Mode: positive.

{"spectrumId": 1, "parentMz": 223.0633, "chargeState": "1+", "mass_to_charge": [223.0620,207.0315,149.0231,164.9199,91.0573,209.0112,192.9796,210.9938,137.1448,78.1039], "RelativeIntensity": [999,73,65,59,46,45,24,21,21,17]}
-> No annotation. It comes off at 9.4 min.

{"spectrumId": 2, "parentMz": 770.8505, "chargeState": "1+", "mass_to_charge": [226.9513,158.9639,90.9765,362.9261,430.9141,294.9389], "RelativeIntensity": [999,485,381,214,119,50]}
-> No confident match or formula. It comes off at 12.7 min.

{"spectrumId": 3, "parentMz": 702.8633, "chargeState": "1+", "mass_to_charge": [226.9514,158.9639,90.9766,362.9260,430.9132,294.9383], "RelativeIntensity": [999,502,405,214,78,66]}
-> Unassigned. It comes off at 12.9 min.

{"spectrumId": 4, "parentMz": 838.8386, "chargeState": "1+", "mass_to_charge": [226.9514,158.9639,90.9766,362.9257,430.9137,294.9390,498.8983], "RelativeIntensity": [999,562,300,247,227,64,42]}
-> No annotation. It comes off at 13.0 min.

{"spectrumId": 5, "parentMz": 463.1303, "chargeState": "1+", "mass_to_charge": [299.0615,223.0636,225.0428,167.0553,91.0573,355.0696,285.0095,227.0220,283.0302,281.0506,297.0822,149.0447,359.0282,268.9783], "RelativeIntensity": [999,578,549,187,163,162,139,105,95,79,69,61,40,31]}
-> Ion formula C23H22F3N2O3S+; adduct and structure open. Confidence 0.92. It comes off at 9.3 min.
Peak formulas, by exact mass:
  299.0615: C16H9F2N2O2+
  91.0573: C4H11S+

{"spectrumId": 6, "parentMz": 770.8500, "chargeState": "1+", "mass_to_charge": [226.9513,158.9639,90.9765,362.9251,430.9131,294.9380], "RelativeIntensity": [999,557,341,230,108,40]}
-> No annotation. It comes off at 12.8 min.

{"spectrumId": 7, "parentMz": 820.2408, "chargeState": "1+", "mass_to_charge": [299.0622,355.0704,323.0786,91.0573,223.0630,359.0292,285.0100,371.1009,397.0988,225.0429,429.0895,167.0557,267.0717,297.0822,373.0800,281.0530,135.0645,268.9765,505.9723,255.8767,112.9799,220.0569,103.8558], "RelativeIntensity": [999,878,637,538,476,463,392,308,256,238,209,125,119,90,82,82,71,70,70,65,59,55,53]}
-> Unknown. It comes off at 10.7 min.

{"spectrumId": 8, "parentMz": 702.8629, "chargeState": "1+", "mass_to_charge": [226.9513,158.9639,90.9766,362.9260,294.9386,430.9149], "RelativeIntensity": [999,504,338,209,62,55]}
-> No confident match or formula. It comes off at 13.1 min.

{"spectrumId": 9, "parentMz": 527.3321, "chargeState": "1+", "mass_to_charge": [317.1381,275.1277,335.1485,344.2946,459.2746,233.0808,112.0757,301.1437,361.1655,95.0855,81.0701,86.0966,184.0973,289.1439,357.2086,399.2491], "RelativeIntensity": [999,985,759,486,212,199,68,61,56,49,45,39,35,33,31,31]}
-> No annotation. It comes off at 9.8 min.

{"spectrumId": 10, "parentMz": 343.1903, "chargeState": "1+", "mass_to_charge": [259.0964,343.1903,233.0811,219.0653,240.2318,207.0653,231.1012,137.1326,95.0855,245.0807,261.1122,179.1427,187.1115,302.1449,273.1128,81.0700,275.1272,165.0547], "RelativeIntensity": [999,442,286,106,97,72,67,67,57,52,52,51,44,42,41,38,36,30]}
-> Ion C21H27O4+, likely [M+H]+ of C21H26O4; structure open. Confidence 0.96. It comes off at 9.3 min.
Peak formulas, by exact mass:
  343.1903: C21H27O4+ (precursor)
  273.1128: C16H17O4+ loss of C5H10
  261.1122: C15H17O4+ loss of C6H10
  259.0964: C15H15O4+ loss of C6H12
  245.0807: C14H13O4+ loss of C7H14
  233.0811: C13H13O4+
  231.1012: C14H15O3+
  219.0653: C12H11O4+
  207.0653: C11H11O4+
  187.1115: C13H15O+
  179.1427: C12H19O+
  137.1326: C10H17+
  95.0855: C7H11+
Candidates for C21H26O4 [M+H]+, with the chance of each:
  0.18 COc1cc(C)c2c3c(c(=O)oc2c1)C(C)(CCC=C(C)C)C(C)O3 (in silico)
  0.03 C=CC(C)(CCC=C(C)C)c1c(OC)cc(OC)c2ccc(=O)oc12 (in silico)
  0.79 something else

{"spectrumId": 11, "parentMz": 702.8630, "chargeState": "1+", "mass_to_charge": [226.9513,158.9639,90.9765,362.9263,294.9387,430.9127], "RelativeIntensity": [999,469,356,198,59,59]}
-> Unassigned. It comes off at 12.5 min.

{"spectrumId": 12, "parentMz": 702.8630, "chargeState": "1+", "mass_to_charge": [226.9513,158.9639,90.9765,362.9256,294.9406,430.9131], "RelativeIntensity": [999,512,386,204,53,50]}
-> Unknown. It comes off at 12.7 min.

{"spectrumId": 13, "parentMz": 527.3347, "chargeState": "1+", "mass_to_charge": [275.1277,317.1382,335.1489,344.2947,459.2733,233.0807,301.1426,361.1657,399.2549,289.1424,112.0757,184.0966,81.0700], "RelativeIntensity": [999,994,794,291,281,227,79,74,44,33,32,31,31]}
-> Ion C32H47O6+, likely [M+H]+ of C32H46O6; structure open. Confidence 0.96. It comes off at 9.8 min.
Peak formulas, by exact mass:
  459.2733: C27H39O6+ loss of C5H8
  335.1489: C18H23O6+
  317.1382: C18H21O5+
  301.1426: C18H21O4+
  275.1277: C16H19O4+
  233.0807: C13H13O4+
Candidates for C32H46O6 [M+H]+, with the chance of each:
  0.45 C=C(C)C(CC=C(C)C)CC1(CC=C(C)C)C(=O)C2=C(OC(C)C(C)C2=O)C(C(CCC)CC(=O)O)=C1O
  0.14 Inophylloidic acid, C=C(C)CCC1(CC2CC(C(=C)C)C2(C)C)C(=O)C(C(CCC)CC(=O)O)=C2OC(C)C(C)C(=O)C2=C1O
  0.12 C=C(C)CCC(CC1(CC=C(C)C)C(=O)C(C(CCC)CC(=O)O)=C(O)C2=C1OC(C)C(C)C2=O)C(=C)C
  0.29 something else

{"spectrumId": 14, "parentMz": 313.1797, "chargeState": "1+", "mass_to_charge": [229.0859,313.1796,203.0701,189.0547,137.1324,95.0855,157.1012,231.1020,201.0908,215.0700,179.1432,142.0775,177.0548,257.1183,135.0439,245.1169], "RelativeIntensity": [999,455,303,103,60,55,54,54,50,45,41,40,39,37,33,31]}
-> Ion formula C20H25O3+; adduct and structure open. Confidence 1.00. It comes off at 9.3 min.
Peak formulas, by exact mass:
  313.1796: C20H25O3+ (precursor)
  231.1020: C14H15O3+ loss of C6H10
  229.0859: C14H13O3+ loss of C6H12
  215.0700: C13H11O3+ loss of C7H14
  203.0701: C12H11O3+
  201.0908: C13H13O2+
  189.0547: C11H9O3+
  179.1432: C12H19O+
  157.1012: C12H13+
  137.1324: C10H17+
  95.0855: C7H11+

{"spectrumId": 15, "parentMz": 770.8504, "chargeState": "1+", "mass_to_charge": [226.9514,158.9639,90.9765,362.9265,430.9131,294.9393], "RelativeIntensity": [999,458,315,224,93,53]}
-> Not annotated. It comes off at 13.0 min.

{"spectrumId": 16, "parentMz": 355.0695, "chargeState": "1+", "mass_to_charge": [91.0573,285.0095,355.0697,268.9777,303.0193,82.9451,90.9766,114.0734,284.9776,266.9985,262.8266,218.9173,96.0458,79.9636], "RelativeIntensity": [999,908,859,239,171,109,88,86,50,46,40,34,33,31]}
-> No annotation. It comes off at 10.3 min.

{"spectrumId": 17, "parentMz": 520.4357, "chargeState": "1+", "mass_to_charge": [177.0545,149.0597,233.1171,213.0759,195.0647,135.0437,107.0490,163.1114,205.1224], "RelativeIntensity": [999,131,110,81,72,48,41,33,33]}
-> Ion C32H58NO4+, likely [M+NH4]+ of C32H54O4; structure open. Confidence 0.94. It comes off at 11.2 min.
Peak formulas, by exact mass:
  233.1171: C14H17O3+
  195.0647: C10H11O4+
  177.0545: C10H9O3+
  149.0597: C9H9O2+
  135.0437: C8H7O2+
  107.0490: C7H7O+

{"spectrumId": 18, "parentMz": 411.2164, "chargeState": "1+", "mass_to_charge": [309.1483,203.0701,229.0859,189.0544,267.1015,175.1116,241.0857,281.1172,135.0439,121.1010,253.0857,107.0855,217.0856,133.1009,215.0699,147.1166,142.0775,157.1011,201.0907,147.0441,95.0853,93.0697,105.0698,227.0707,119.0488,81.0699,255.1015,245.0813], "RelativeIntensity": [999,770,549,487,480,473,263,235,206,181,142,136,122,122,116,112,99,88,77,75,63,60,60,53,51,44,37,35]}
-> Tentative composition C25H31O5+. Confidence 0.89. It comes off at 9.4 min.
Peak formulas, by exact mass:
  309.1483: C20H21O3+
  281.1172: C18H17O3+
  267.1015: C17H15O3+
  253.0857: C16H13O3+
  241.0857: C15H13O3+
  229.0859: C14H13O3+
  227.0707: C14H11O3+
  217.0856: C13H13O3+
  215.0699: C13H11O3+
  203.0701: C12H11O3+
  201.0907: C13H13O2+
  189.0544: C11H9O3+
  175.1116: C12H15O+
  157.1011: C12H13+
  147.1166: C11H15+
  147.0441: C9H7O2+
  135.0439: C8H7O2+
  133.1009: C10H13+
  121.1010: C9H13+
  119.0488: C8H7O+
  107.0855: C8H11+
  105.0698: C8H9+
  95.0853: C7H11+
  93.0697: C7H9+
  81.0699: C6H9+

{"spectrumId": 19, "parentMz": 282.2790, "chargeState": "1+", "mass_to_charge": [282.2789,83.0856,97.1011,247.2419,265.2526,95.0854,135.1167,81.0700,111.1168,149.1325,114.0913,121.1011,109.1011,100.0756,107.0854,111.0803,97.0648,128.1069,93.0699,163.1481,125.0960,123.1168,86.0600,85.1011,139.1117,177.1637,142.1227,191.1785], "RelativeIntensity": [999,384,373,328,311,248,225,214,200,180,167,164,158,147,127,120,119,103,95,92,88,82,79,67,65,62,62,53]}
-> FA 18:1 amide, C18H35NO, [M+H]+ (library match). (fatty acid amide). It comes off at 9.7 min.
Peak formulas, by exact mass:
  282.2789: C18H36NO+ (precursor)
  265.2526: C18H33O+ loss of NH3
  247.2419: C18H31+ loss of H2O + NH3
  149.1325: C11H17+
  142.1227: C8H16NO+
  139.1117: C9H15O+
  135.1167: C10H15+
  128.1069: C7H14NO+
  125.0960: C8H13O+
  123.1168: C9H15+
  121.1011: C9H13+
  114.0913: C6H12NO+
  111.1168: C8H15+
  111.0803: C7H11O+
  109.1011: C8H13+
  107.0854: C8H11+
  100.0756: C5H10NO+
  97.1011: C7H13+
  97.0648: C6H9O+
  95.0854: C7H11+
  93.0699: C7H9+
  86.0600: C4H8NO+
  85.1011: C6H13+
  83.0856: C6H11+
  81.0700: C6H9+

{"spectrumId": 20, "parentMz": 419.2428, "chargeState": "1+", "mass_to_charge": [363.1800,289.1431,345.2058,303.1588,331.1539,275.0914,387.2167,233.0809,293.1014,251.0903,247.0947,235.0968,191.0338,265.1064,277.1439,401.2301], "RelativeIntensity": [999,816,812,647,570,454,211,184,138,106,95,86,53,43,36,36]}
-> Ion formula C24H35O6+; adduct and structure open. Class: Benzopyrans. Confidence 1.00. It comes off at 9.8 min.
Peak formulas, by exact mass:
  387.2167: C23H31O5+ loss of CH4O
  363.1800: C20H27O6+ loss of C4H8
  345.2058: C21H29O4+ loss of C3H6O2
  331.1539: C19H23O5+ loss of C5H12O
  303.1588: C18H23O4+
  293.1014: C15H17O6+
  289.1431: C17H21O4+
  275.0914: C15H15O5+
  265.1064: C14H17O5+
  251.0903: C13H15O5+
  235.0968: C13H15O4+
  233.0809: C13H13O4+
  191.0338: C10H7O4+

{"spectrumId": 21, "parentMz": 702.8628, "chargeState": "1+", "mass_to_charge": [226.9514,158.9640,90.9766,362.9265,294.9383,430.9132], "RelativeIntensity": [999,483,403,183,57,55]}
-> No annotation. It comes off at 12.8 min.

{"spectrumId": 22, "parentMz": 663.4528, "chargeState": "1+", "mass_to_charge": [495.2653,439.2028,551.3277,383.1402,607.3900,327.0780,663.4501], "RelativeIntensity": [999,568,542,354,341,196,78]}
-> Level 2: Tris(2,4-di-tert-butylphenyl)phosphate | C42H63O4P | [M+H]+ | CC(C)(C)c1ccc(OP(=O)(Oc2ccc(C(C)(C)C)cc2C(C)(C)C)Oc2ccc(C(C)(C)C)cc2C(C)(C)C)c(C(C)(C)C)c1. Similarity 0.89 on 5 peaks. It comes off at 11.5 min.
Peak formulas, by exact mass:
  663.4501: C42H64O4P+ (precursor)
  607.3900: C38H56O4P+ loss of C4H8
  551.3277: C34H48O4P+
  495.2653: C30H40O4P+
  439.2028: C26H32O4P+
  383.1402: C22H24O4P+

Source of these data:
Acquired on: Q Exactive
Study design: A natural product standard mixture of about 300 compounds was analysed by LC-MS/MS with post-column infusion of sodium acetate, ammonium acetate or water as control. The design tests whether adduct ion abundances respond to the infused salt, validating ion identity molecular networking.
Treatment: post-column ammonium acetate
Material: NIH natural product standard mixture
Dataset: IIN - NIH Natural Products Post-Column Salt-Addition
